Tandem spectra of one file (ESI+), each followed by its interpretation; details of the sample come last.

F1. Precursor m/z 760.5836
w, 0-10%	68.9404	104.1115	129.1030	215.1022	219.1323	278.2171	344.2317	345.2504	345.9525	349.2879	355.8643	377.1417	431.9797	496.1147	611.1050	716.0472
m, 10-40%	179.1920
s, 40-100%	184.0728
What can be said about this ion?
PC 34:1, C42H82NO8P, [M+H]+; phosphatidylcholine by its class-specific fragments. Retention 5.7 min.
Peak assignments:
m/z 184.0728 C5H15NO4P+

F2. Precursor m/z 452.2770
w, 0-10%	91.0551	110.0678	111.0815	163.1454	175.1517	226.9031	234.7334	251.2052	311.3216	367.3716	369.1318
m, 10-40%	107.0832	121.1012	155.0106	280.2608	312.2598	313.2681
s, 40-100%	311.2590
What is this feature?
Lipid: LPE 16:1 (C21H42NO7P, [M+H]+). Retention 5.8 min.
Peak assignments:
m/z 311.2590 C19H35O3+
m/z 155.0106 C3H8O5P+
m/z 121.1012 C9H13+
m/z 91.0551 C7H7+

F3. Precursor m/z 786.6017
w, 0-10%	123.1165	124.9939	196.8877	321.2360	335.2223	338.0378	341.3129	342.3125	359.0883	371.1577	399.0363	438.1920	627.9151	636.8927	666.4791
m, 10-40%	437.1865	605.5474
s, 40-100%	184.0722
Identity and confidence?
[M+H]+ of PC 36:2, C44H84NO8P (rule-based lipid annotation). Retention 5.9 min.
Peak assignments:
m/z 605.5474 C39H73O4+
m/z 335.2223 C20H31O4+
m/z 184.0722 C5H15NO4P+
m/z 123.1165 C9H15+

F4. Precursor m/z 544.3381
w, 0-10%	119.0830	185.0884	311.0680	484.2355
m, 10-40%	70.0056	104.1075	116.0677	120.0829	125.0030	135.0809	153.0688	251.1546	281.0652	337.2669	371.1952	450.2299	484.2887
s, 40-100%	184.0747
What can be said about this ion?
Fragments are those of a lysophosphatidylcholine. Mass fits LPC 20:4, C28H50NO7P, as [M+H]+. Retention 6.1 min.
Peak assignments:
m/z 184.0747 C12H10NO+
m/z 153.0688 C12H9+
m/z 135.0809 C9H11O+
m/z 104.1075 C5H14NO+

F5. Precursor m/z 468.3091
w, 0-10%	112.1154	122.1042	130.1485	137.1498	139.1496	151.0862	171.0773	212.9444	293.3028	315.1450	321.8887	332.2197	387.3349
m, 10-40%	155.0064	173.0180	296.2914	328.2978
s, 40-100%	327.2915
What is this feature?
[M+H]+ of LPE 17:0, C22H46NO7P (rule-based lipid annotation). Branching and the place of the chain on the backbone are not determined. Retention 6.5 min.
Peak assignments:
m/z 171.0773 C5H16O4P+

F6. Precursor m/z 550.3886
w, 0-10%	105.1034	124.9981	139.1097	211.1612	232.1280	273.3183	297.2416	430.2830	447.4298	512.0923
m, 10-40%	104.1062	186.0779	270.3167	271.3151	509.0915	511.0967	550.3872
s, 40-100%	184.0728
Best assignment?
lysophosphatidylcholine; LPC 20:1; C28H56NO7P; [M+H]+. Retention 7.1 min.
Peak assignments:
m/z 550.3872 C28H57NO7P+ precursor
m/z 297.2416 C18H33O3+
m/z 270.3167 C18H40N+
m/z 184.0728 C5H15NO4P+
m/z 104.1062 C5H14NO+

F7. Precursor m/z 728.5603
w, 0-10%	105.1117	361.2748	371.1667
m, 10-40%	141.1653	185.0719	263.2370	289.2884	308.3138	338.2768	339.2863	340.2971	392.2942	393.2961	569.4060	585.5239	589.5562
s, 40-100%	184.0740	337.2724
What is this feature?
Tentative composition C41H79NO7P+. Likely class: Glycerophospholipids. (p = 0.77). Retention 8.5 min.
Peak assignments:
m/z 589.5562 C39H73O3+
m/z 585.5239 C39H69O3+
m/z 361.2748 C23H37O3+
m/z 337.2724 C21H37O3+
m/z 289.2884 C21H37+
m/z 263.2370 C18H31O+
m/z 184.0740 C5H15NO4P+

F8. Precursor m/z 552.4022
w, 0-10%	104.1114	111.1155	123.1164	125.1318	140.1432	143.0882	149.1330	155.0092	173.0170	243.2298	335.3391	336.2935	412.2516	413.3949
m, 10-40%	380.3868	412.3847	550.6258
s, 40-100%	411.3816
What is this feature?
[M+H]+ of LPE 23:0, C28H58NO7P (rule-based lipid annotation). Retention 8.7 min.
Peak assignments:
m/z 411.3816 C26H51O3+
m/z 380.3868 C25H50NO+
m/z 155.0092 C3H8O5P+
m/z 149.1330 C11H17+
m/z 140.1432 C9H18N+
m/z 125.1318 C9H17+
m/z 123.1164 C9H15+

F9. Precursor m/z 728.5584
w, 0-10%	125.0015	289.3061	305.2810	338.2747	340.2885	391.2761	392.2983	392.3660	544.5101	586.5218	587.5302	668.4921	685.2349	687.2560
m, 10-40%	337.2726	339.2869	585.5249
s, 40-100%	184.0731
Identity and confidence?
Ion formula C41H79NO7P+; adduct and structure open. Likely class: Glycerophospholipids. (p = 1.00). Retention 8.9 min.
Peak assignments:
m/z 586.5218 C38H68NO3+
m/z 585.5249 C39H69O3+
m/z 544.5101 C36H66NO2+
m/z 339.2869 C21H39O3+
m/z 337.2726 C21H37O3+
m/z 184.0731 C5H15NO4P+

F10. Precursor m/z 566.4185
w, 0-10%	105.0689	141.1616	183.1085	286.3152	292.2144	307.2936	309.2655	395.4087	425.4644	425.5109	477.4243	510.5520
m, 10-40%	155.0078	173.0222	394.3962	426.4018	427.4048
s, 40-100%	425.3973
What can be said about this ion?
[M+H]+ of LPE 24:0, C29H60NO7P (rule-based lipid annotation). Branching and the place of the chain on the backbone are not determined. Retention 9.4 min.
Peak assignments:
m/z 425.3973 C27H53O3+
m/z 105.0689 C8H9+

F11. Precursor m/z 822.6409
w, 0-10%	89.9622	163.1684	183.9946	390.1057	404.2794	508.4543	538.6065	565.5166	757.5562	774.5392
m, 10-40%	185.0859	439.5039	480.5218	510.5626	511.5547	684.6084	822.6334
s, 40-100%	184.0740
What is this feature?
[M+H]+ of PC O-40:5, C48H88NO7P (rule-based lipid annotation). Retention 9.7 min.
Peak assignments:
m/z 822.6334 C48H89NO7P+ precursor
m/z 565.5166 C36H69O4+
m/z 510.5626 C34H72NO+
m/z 404.2794 C24H38NO4+
m/z 184.0740 C5H15NO4P+

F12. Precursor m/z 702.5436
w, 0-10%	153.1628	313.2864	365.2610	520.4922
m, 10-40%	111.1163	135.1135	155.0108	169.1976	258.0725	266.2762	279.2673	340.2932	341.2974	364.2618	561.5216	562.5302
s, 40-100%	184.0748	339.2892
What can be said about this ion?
Ion formula C39H77NO7P+; adduct and structure open. Likely class: Glycerophospholipids. (p = 0.98). Retention 9.8 min.
Peak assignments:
m/z 562.5302 C33H73NO3P+
m/z 561.5216 C37H69O3+
m/z 339.2892 C21H39O3+
m/z 279.2673 C19H35O+
m/z 258.0725 C7H17NO7P+
m/z 184.0748 C12H10NO+
m/z 155.0108 C3H8O5P+
m/z 153.1628 C11H21+
m/z 111.1163 C8H15+

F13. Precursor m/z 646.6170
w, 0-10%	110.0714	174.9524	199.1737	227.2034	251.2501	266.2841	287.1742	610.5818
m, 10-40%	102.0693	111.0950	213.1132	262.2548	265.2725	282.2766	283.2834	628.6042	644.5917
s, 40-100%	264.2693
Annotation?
Lipid: Cer 18:1;O2/24:2 (C42H79NO3, [M+H]+). Retention 10.3 min.
Peak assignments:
m/z 628.6042 C42H78NO2+ (loss of H2O)
m/z 266.2841 C18H36N+
m/z 264.2693 C18H34N+

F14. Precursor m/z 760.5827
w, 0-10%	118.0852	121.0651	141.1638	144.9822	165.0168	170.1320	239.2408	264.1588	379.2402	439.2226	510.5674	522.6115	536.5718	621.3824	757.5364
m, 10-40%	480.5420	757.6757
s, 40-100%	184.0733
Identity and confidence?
Fragments are those of a phosphatidylcholine. Mass fits PC 34:1, C42H82NO8P, as [M+H]+. Retention 10.9 min.
Peak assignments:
m/z 264.1588 C15H22NO3+
m/z 184.0733 C5H15NO4P+
m/z 141.1638 C10H21+
m/z 121.0651 C8H9O+
m/z 118.0852 C5H12NO2+

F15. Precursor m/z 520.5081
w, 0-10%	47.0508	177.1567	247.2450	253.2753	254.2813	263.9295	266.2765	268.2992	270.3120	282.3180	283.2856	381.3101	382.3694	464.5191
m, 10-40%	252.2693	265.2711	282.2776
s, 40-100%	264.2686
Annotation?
Cer 18:1;O2/16:0, C34H67NO3, [M+H-H2O]+; ceramide by its class-specific fragments. Double-bond positions are not determined. Retention 11.0 min.
Peak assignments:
m/z 464.5191 C32H66N+ (loss of C2O2)
m/z 282.2776 C18H36NO+
m/z 268.2992 C18H38N+
m/z 264.2686 C18H34N+
m/z 252.2693 C17H34N+

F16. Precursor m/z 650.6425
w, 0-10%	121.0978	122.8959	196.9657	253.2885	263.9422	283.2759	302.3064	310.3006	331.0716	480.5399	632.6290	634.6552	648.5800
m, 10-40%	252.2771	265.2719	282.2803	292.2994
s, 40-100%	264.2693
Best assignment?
Head-group and chain ions give ceramide: Cer 18:1;O2/24:0, C42H83NO3, [M+H]+. Retention 11.2 min.
Peak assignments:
m/z 632.6290 C42H82NO2+ (loss of H2O)
m/z 302.3064 C18H40NO2+
m/z 292.2994 C20H38N+
m/z 282.2803 C18H36NO+
m/z 264.2693 C18H34N+
m/z 253.2885 C18H37+

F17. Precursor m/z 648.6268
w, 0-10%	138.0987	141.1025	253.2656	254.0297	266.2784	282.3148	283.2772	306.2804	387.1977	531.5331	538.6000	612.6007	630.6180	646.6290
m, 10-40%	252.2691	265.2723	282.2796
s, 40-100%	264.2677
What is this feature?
Fragments are those of a ceramide. Mass fits Cer 18:1;O2/24:1, C42H81NO3, as [M+H]+. Retention 12.9 min.
Peak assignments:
m/z 630.6180 C42H80NO2+ (loss of H2O)
m/z 282.3148 C19H40N+
m/z 282.2796 C18H36NO+
m/z 264.2677 C18H34N+
m/z 252.2691 C17H34N+

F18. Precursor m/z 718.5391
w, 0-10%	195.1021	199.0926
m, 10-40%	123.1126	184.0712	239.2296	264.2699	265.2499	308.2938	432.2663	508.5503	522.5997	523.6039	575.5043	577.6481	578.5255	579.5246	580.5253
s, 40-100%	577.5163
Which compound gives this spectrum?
Ion formula C39H77NO8P+; adduct and structure open. Likely class: Glycerophospholipids. (p = 0.99). Retention 13.0 min.
Peak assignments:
m/z 578.5255 C33H73NO4P+
m/z 577.5163 C37H69O4+
m/z 575.5043 C37H67O4+
m/z 522.5997 C36H76N+
m/z 308.2938 C20H38NO+
m/z 264.2699 C18H34N+
m/z 195.1021 C11H15O3+

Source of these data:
Species named by the depositors: Pseudomonas aeruginosa group
MS platform: maXis
Setting: pH 8
Material: sputum culture in artificial CF medium
Health: cystic fibrosis
Project: WinCF pH Experiments
